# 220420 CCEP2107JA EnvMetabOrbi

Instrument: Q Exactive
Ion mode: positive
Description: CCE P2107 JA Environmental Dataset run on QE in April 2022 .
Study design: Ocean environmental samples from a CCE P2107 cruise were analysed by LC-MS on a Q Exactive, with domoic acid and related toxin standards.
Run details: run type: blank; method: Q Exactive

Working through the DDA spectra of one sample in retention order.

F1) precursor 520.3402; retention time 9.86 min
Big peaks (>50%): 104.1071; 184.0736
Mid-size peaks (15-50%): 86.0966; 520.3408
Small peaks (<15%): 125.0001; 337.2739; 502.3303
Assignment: LPC 18:2, C26H50NO7P, [M+H]+; lysophosphatidylcholine by its class-specific fragments.
Annotated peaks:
m/z 86.0966 C5H12N+
m/z 104.1071 C5H14NO+
m/z 125.0001 C2H6O4P+
m/z 184.0736 C5H15NO4P+
m/z 502.3303 C26H49NO6P+
m/z 520.3408 C26H51NO7P+ precursor

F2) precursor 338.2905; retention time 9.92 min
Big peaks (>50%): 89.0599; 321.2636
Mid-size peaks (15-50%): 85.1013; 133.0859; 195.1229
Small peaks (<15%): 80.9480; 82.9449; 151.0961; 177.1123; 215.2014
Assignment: Likely formula C17H36O5 ([M+NH4]+, ion C17H40NO5+). Likely class: Organooxygen compounds.
Chance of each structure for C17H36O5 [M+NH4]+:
0.34 2-[2-[2-(2-nonoxyethoxy)ethoxy]ethoxy]ethanol, CCCCCCCCCOCCOCCOCCOCCO
0.06 2-[2-[2-[2-(7-methyloctoxy)ethoxy]ethoxy]ethoxy]ethanol, CC(C)CCCCCCOCCOCCOCCOCCO
0.60 something else
Annotated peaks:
m/z 85.1013 C6H13+
m/z 151.0961 C6H15O4+
m/z 195.1229 C8H19O5+
m/z 321.2636 C17H37O5+

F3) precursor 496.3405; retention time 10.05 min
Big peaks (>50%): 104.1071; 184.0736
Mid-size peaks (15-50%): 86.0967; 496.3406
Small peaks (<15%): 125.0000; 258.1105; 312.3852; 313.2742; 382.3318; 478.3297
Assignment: [M+H]+ of LPC 16:0, C24H50NO7P (rule-based lipid annotation).
Annotated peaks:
m/z 86.0967 C5H12N+
m/z 104.1071 C5H14NO+
m/z 125.0000 C2H6O4P+
m/z 184.0736 C5H15NO4P+
m/z 478.3297 C24H49NO6P+
m/z 496.3406 C24H51NO7P+ precursor

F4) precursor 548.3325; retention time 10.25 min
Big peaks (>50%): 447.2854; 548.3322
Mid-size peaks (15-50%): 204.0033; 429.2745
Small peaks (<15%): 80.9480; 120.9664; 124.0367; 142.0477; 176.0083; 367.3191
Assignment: No annotation.

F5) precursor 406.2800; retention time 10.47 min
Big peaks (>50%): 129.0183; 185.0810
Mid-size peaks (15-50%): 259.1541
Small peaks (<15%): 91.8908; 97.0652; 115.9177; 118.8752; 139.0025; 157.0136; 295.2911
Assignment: Likely formula C20H36O7 ([M+NH4]+, ion C20H40NO7+). Likely class: Carboxylic acids and derivatives.
Chance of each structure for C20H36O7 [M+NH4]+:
0.28 CCCCCCOC(=O)C(O)(CC(=O)OCCCC)CC(=O)OCCCC
0.15 CCCCCCOC(=O)CC(O)(CC(=O)OCCCC)C(=O)OCCCC (in silico)
0.04 tributyl 2-ethoxypropane-1,2,3-tricarboxylate, CCCCOC(=O)CC(CC(=O)OCCCC)(OCC)C(=O)OCCCC
0.53 something else
Annotated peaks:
m/z 97.0652 C6H9O+
m/z 129.0183 C5H5O4+
m/z 157.0136 C6H5O5+
m/z 185.0810 C9H13O4+
m/z 259.1541 C13H23O5+

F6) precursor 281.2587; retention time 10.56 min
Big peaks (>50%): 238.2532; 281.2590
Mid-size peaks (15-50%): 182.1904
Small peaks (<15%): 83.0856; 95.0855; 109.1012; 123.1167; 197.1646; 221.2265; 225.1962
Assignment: The ion is C17H33N2O+.
Annotated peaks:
m/z 83.0856 C6H11+
m/z 95.0855 C7H11+
m/z 109.1012 C8H13+
m/z 123.1167 C9H15+
m/z 182.1904 C12H24N+
m/z 197.1646 C11H21N2O+
m/z 221.2265 C16H29+
m/z 225.1962 C13H25N2O+
m/z 238.2532 C16H32N+
m/z 281.2590 C17H33N2O+ precursor

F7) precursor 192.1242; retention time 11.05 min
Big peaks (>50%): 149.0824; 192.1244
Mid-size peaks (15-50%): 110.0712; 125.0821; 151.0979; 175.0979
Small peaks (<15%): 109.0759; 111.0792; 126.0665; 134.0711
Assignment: The ion is C9H14N5+.
Annotated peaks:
m/z 109.0759 C6H9N2+
m/z 110.0712 C5H8N3+
m/z 125.0821 C5H9N4+
m/z 134.0711 C7H8N3+
m/z 149.0824 C7H9N4+
m/z 151.0979 C7H11N4+
m/z 175.0979 C9H11N4+
m/z 192.1244 C9H14N5+ precursor

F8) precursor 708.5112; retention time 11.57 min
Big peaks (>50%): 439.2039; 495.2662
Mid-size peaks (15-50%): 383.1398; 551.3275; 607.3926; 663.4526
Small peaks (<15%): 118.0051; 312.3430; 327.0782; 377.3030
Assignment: Not annotated.

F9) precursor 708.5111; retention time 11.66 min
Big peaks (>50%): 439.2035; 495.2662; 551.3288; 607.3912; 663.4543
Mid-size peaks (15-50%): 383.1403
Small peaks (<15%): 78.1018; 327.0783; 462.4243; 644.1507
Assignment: Unassigned.

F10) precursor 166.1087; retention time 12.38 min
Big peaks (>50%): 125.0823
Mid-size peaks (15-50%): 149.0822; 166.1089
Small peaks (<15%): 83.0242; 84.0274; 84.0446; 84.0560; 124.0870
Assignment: The ion is C7H12N5+.
Annotated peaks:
m/z 124.0870 C6H10N3+
m/z 125.0823 C5H9N4+
m/z 149.0822 C7H9N4+
m/z 166.1089 C7H12N5+ precursor

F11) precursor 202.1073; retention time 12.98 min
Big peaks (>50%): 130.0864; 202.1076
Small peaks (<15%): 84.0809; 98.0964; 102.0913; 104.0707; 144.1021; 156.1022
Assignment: The ion is C9H16NO4+. Likely class: Carboxylic acids and derivatives.
Annotated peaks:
m/z 84.0809 C5H10N+
m/z 130.0864 C6H12NO2+
m/z 144.1021 C7H14NO2+
m/z 156.1022 C8H14NO2+
m/z 202.1076 C9H16NO4+ precursor

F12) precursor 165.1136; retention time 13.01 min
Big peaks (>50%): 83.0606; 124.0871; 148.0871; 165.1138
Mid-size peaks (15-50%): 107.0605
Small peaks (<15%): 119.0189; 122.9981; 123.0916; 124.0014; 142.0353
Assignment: The ion is C8H13N4+.
Annotated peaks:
m/z 83.0606 C4H7N2+
m/z 107.0605 C6H7N2+
m/z 124.0871 C6H10N3+
m/z 148.0871 C8H10N3+
m/z 165.1138 C8H13N4+ precursor
